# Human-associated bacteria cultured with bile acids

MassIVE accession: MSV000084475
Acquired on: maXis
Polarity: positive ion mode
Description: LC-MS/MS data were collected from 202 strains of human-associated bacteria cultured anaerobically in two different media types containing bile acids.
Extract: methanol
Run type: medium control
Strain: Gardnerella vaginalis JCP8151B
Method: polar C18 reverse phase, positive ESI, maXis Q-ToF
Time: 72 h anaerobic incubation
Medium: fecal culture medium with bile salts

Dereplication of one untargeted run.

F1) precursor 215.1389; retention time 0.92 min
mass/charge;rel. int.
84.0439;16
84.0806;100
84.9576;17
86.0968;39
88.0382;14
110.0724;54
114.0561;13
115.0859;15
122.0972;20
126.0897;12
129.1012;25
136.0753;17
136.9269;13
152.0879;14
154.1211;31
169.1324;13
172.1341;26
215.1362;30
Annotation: Composition C10H19N2O3+; not identified further. Class: Carboxylic acids and derivatives.
Peaks: m/z 84.0439 C4H6NO+ loss of C6H13NO2; m/z 84.0806 C5H10N+ loss of C5H9NO3; m/z 86.0968 C5H12N+ loss of C5H7NO3; m/z 88.0382 C3H6NO2+ loss of C7H13NO; m/z 115.0859 C5H11N2O+ loss of C5H8O2; m/z 122.0972 C8H12N+ loss of C2H7NO3; m/z 129.1012 C6H13N2O+ loss of C4H6O2; m/z 136.0753 C8H10NO+ loss of C2H9NO2; m/z 169.1324 C9H17N2O+ loss of CH2O2; m/z 215.1362 precursor

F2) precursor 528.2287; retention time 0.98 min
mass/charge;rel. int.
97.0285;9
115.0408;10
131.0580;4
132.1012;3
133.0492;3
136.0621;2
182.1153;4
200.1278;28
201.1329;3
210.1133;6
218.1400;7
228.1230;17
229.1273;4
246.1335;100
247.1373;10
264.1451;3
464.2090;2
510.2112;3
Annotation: Composition C21H38NO14+; not identified further.
Peaks: m/z 97.0285 C5H5O2+; m/z 200.1278 C10H18NO3+; m/z 210.1133 C11H16NO3+; m/z 228.1230 C11H18NO4+; m/z 246.1335 C11H20NO5+

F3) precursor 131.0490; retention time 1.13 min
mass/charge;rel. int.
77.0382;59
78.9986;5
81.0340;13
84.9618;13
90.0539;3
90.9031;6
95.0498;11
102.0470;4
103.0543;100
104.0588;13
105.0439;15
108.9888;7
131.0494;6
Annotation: Composition C9H7O+; not identified further.
Peaks: m/z 77.0382 C6H5+ loss of C3H2O; m/z 81.0340 C5H5O+ loss of C4H2; m/z 103.0543 C8H7+ loss of CO; m/z 131.0494 precursor

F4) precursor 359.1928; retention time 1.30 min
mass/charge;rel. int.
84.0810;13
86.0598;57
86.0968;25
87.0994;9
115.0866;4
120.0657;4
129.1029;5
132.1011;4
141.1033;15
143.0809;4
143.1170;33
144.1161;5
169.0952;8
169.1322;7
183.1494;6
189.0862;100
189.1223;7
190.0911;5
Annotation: C15H27N4O6+; most likely C15H26N4O6 as [M+H]+. No structure assigned. Class: Carboxylic acids and derivatives.
Peaks: m/z 84.0810 C5H10N+; m/z 86.0598 C4H8NO+; m/z 86.0968 C5H12N+; m/z 129.1029 C6H13N2O+; m/z 143.0809 C6H11N2O2+; m/z 143.1170 C7H15N2O+; m/z 183.1494 C10H19N2O+ loss of C5H8N2O5; m/z 189.0862 C7H13N2O4+ loss of C8H14N2O2; m/z 189.1223 C8H17N2O3+ loss of C7H10N2O3
Possible structures for C15H26N4O6 [M+H]+ (probability): CC(C)CC(NC(=O)CN)C(=O)N1CC(O)CC1C(=O)NCC(=O)O (in silico) 0.10; CCC(C)C(NC(=O)CN)C(=O)N1CC(O)CC1C(=O)NCC(=O)O (in silico) 0.04; other 0.86

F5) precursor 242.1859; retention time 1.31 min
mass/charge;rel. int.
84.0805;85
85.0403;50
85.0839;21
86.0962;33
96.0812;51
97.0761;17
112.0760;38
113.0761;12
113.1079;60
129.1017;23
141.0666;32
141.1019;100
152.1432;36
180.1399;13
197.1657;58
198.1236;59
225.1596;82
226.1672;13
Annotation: C12H24N3O2+; most likely C12H23N3O2 as [M+H]+. No structure assigned. Class: Carboxylic acids and derivatives.
Peaks: m/z 84.0805 C5H10N+ loss of C7H14N2O2; m/z 85.0403 C3H5N2O+ loss of C9H19NO; m/z 86.0962 C5H12N+ loss of C7H12N2O2; m/z 96.0812 C6H10N+ loss of C6H14N2O2; m/z 97.0761 C5H9N2+ loss of C7H15NO2; m/z 112.0760 C6H10NO+ loss of C6H14N2O; m/z 113.1079 C6H13N2+ loss of C6H11NO2; m/z 129.1017 C6H13N2O+ loss of C6H11NO; m/z 141.0666 C6H9N2O2+ loss of C6H15N; m/z 141.1019 C7H13N2O+ loss of C5H11NO; m/z 152.1432 C10H18N+ loss of C2H6N2O2; m/z 197.1657 C11H21N2O+ loss of CH3NO; m/z 198.1236 C9H16N3O2+ loss of C3H8; m/z 225.1596 C12H21N2O2+ loss of NH3
Possible structures for C12H23N3O2 [M+H]+ (probability): 3-(4-aminobutyl)-6-(2-methylpropyl)piperazine-2,5-dione, CC(C)CC1NC(=O)C(CCCCN)NC1=O 0.27; 3-(4-aminobutyl)-6-[(2S)-butan-2-yl]piperazine-2,5-dione, CCC(C)C1NC(=O)C(CCCCN)NC1=O (in silico) 0.08; other 0.65

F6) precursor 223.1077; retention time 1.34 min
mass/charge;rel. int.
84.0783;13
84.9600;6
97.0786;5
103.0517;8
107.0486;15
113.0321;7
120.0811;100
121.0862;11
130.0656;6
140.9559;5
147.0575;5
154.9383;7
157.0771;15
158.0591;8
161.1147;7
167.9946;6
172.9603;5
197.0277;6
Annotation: C11H15N2O3+; most likely C11H14N2O3 as [M+H]+. No structure assigned. Class: Carboxylic acids and derivatives.
Peaks: m/z 107.0486 C7H7O+ loss of C4H8N2O2; m/z 120.0811 C8H10N+ loss of C3H5NO3; m/z 130.0656 C9H8N+ loss of C2H7NO3; m/z 158.0591 C10H8NO+ loss of CH7NO2

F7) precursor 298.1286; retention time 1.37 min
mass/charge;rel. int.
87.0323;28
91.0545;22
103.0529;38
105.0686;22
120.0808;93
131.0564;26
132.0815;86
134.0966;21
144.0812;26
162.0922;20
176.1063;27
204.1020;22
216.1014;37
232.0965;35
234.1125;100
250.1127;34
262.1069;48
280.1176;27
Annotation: C14H20NO6+; most likely C14H19NO6 as [M+H]+. No structure assigned. Class: Carboxylic acids and derivatives.
Peaks: m/z 91.0545 C7H7+; m/z 120.0808 C8H10N+ loss of C6H10O6; m/z 132.0815 C9H10N+ loss of C5H10O6; m/z 134.0966 C9H12N+ loss of C5H8O6; m/z 144.0812 C10H10N+ loss of C4H10O6; m/z 176.1063 C11H14NO+ loss of C3H6O5; m/z 204.1020 C12H14NO2+ loss of C2H6O4; m/z 216.1014 C13H14NO2+ loss of CH6O4; m/z 232.0965 C13H14NO3+ loss of CH6O3; m/z 234.1125 C13H16NO3+ loss of CH2O2 + H2O; m/z 262.1069 C14H16NO4+ loss of 2 H2O; m/z 280.1176 C14H18NO5+ loss of H2O
Possible structures for C14H19NO6 [M+H]+ (probability): O=C(O)C(Cc1ccccc1)NCC1(O)OCC(O)C1O 0.28; O=CC(NC(Cc1ccccc1)C(=O)O)C(O)C(O)CO (in silico) 0.05; O=C(O)C(Cc1ccccc1)N=CC(O)C(O)C(O)CO (in silico) 0.03; other 0.64

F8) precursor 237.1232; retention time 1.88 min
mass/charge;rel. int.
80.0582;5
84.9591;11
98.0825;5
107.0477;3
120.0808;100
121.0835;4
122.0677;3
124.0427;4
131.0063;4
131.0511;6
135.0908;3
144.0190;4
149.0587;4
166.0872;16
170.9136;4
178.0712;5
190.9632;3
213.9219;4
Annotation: C12H17N2O3+; most likely C12H16N2O3 as [M+H]+. No structure assigned. Class: Carboxylic acids and derivatives.
Peaks: m/z 120.0808 C8H10N+ loss of C4H7NO3; m/z 149.0587 C9H9O2+ loss of C3H8N2O
Possible structures for C12H16N2O3 [M+H]+ (probability): beta-Ala-Phe, NCCC(=O)NC(Cc1ccccc1)C(=O)O 0.22; Ala-phe, CC(N)C(=O)NC(Cc1ccccc1)C(=O)O 0.18; other 0.60

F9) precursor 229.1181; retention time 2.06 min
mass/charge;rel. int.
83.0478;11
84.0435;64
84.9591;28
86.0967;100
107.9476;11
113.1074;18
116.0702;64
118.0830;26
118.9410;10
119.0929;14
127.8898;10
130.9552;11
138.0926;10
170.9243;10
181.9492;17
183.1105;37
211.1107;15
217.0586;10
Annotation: C10H17N2O4+; most likely C10H16N2O4 as [M+H]+. No structure assigned. Class: Carboxylic acids and derivatives.
Peaks: m/z 84.0435 C4H6NO+ loss of C6H11NO3; m/z 86.0967 C5H12N+ loss of C5H5NO4; m/z 113.1074 C6H13N2+ loss of C4H4O4; m/z 116.0702 C5H10NO2+ loss of C5H7NO2
Possible structures for C10H16N2O4 [M+H]+ (probability): Pyroglutamylvaline, CC(C)C(NC(=O)C1CCC(=O)N1)C(=O)O 0.45; other 0.55

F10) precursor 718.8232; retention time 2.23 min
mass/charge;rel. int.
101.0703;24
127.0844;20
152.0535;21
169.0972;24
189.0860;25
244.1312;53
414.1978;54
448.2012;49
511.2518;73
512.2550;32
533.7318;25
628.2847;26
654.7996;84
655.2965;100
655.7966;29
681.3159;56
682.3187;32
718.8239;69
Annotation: Not annotated.

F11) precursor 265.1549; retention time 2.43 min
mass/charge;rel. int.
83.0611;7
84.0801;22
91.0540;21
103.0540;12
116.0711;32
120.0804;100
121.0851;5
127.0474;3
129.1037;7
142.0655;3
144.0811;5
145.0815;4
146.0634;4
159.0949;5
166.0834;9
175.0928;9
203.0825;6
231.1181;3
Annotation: C14H21N2O3+; most likely C14H20N2O3 as [M+H]+. No structure assigned. Class: Carboxylic acids and derivatives.
Peaks: m/z 83.0611 C4H7N2+ loss of C10H14O3; m/z 84.0801 C5H10N+ loss of C9H11NO3; m/z 91.0540 C7H7+ loss of C7H14N2O3; m/z 103.0540 C8H7+ loss of C6H14N2O3; m/z 116.0711 C5H10NO2+ loss of C9H11NO; m/z 120.0804 C8H10N+ loss of C6H11NO3; m/z 144.0811 C10H10N+ loss of C4H11NO3

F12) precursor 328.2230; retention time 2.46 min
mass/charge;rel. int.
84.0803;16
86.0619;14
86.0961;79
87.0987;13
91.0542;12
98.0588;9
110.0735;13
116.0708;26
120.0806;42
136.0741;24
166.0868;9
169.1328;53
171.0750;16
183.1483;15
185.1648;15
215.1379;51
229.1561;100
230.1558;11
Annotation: Composition C16H30N3O4+; not identified further.
Peaks: m/z 84.0803 C5H10N+; m/z 86.0961 C5H12N+; m/z 91.0542 C7H7+; m/z 116.0708 C5H10NO2+; m/z 120.0806 C8H10N+; m/z 166.0868 C9H12NO2+ loss of C7H18N2O2; m/z 169.1328 C9H17N2O+ loss of C7H13NO3; m/z 183.1483 C10H19N2O+ loss of C6H11NO3; m/z 185.1648 C10H21N2O+ loss of C6H9NO3; m/z 215.1379 C10H19N2O3+ loss of C6H11NO; m/z 229.1561 C14H19N3+•
Possible structures for C16H29N3O4 [M+H]+ (probability): Diprotin B, CC(C)CC(NC(=O)C1CCCN1C(=O)C(N)C(C)C)C(=O)O 0.07; Ile-Val-Pro, CCC(C)C(N)C(=O)NC(C(=O)N1CCCC1C(=O)O)C(C)C 0.06; Val-Leu-Pro, CC(C)CC(NC(=O)C(N)C(C)C)C(=O)N1CCCC1C(=O)O 0.04; CC=C(NC(=O)C(N)CC(C)C)C(=O)NC(C(=O)O)C(C)CC (in silico) 0.03; other 0.80

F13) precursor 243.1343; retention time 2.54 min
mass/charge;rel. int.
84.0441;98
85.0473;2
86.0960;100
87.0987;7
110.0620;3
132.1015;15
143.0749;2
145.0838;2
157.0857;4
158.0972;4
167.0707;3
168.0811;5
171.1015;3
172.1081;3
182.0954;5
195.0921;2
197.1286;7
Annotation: Composition C11H19N2O4+; not identified further. Class: Carboxylic acids and derivatives.
Peaks: m/z 84.0441 C4H6NO+ loss of C7H13NO3; m/z 86.0960 C5H12N+ loss of C6H7NO4; m/z 132.1015 C6H14NO2+ loss of C5H5NO2; m/z 197.1286 C10H17N2O2+ loss of CH2O2

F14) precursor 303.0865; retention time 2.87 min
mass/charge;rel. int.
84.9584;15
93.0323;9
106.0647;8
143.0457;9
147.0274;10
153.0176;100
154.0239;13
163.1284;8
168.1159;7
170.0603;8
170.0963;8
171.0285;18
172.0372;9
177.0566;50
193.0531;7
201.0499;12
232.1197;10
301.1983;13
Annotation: Composition C16H15O6+; not identified further.
Peaks: m/z 153.0176 C7H5O4+ loss of C9H10O2; m/z 171.0285 C7H7O5+ loss of C9H8O

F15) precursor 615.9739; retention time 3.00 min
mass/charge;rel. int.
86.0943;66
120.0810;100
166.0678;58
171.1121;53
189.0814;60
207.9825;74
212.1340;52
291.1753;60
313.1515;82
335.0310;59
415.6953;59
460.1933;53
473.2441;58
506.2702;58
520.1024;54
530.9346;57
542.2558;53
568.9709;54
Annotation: Unassigned.

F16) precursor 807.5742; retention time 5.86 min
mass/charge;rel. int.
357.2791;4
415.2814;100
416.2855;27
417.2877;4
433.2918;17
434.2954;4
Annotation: Composition C48H80NaO8+; not identified further. Class: Steroids and steroid derivatives.
Peaks: m/z 357.2791 C24H37O2+

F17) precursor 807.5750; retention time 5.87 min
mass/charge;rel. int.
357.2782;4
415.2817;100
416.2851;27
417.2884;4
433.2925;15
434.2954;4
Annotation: Composition C48H80NaO8+; not identified further. Class: Steroids and steroid derivatives.
Peaks: m/z 357.2782 C24H37O2+

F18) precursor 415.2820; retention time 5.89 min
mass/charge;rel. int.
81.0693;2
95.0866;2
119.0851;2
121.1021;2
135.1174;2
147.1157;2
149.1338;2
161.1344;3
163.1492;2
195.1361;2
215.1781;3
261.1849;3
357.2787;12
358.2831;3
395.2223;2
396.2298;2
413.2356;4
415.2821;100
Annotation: [M+Na]+ of C24H40O4: ChenoDeoxyCholic acid, CC(CCC(=O)O)C1CCC2C3C(O)CC4CC(O)CCC4(C)C3CCC12C, or an isomer much like it. Class: Steroids and steroid derivatives.
Peaks: m/z 81.0693 C6H9+; m/z 119.0851 C9H11+; m/z 135.1174 C10H15+; m/z 147.1157 C11H15+; m/z 195.1361 C10H20NaO2+; m/z 215.1781 C16H23+; m/z 261.1849 C17H25O2+ loss of C7H15NaO2; m/z 357.2787 C24H37O2+ loss of H3NaO2; m/z 415.2821 precursor
Possible structures for C24H40O4 [M+Na]+ (probability): Deoxycholic acid, CC(CCC(=O)O)C1CCC2C3CCC4CC(O)CCC4(C)C3CC(O)C12C 0.30; ChenoDeoxyCholic acid, CC(CCC(=O)O)C1CCC2C3C(O)CC4CC(O)CCC4(C)C3CCC12C 0.06; CC(CCC(=O)O)C1CCC2C3CCC4CC(O)CCC4(C)C3C(O)CC12C 0.05; Hyodeoxycholic acid, CC(CCC(=O)O)C1CCC2C3CC(O)C4CC(O)CCC4(C)C3CCC12C 0.03; other 0.56

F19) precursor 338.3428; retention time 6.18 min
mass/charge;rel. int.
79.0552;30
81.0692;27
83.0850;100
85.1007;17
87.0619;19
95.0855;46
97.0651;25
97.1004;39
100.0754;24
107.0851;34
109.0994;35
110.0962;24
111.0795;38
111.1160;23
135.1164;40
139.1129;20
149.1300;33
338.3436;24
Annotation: Composition C22H44NO+; not identified further.
Peaks: m/z 81.0692 C6H9+; m/z 83.0850 C6H11+; m/z 85.1007 C6H13+; m/z 95.0855 C7H11+; m/z 97.0651 C6H9O+; m/z 97.1004 C7H13+; m/z 100.0754 C5H10NO+; m/z 107.0851 C8H11+; m/z 110.0962 C7H12N+; m/z 111.0795 C7H11O+; m/z 111.1160 C8H15+; m/z 135.1164 C10H15+; m/z 338.3436 precursor

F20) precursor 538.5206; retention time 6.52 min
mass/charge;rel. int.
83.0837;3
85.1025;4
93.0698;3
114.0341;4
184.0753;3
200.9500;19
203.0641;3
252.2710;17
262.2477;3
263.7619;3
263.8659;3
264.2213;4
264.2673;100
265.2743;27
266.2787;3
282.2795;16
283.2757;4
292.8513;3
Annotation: [M+H]+ of Cer 18:1;O2/16:0, C34H67NO3 (rule-based lipid annotation). Double-bond positions are not determined.
Peaks: m/z 264.2673 C18H34N+; m/z 282.2795 C18H36NO+
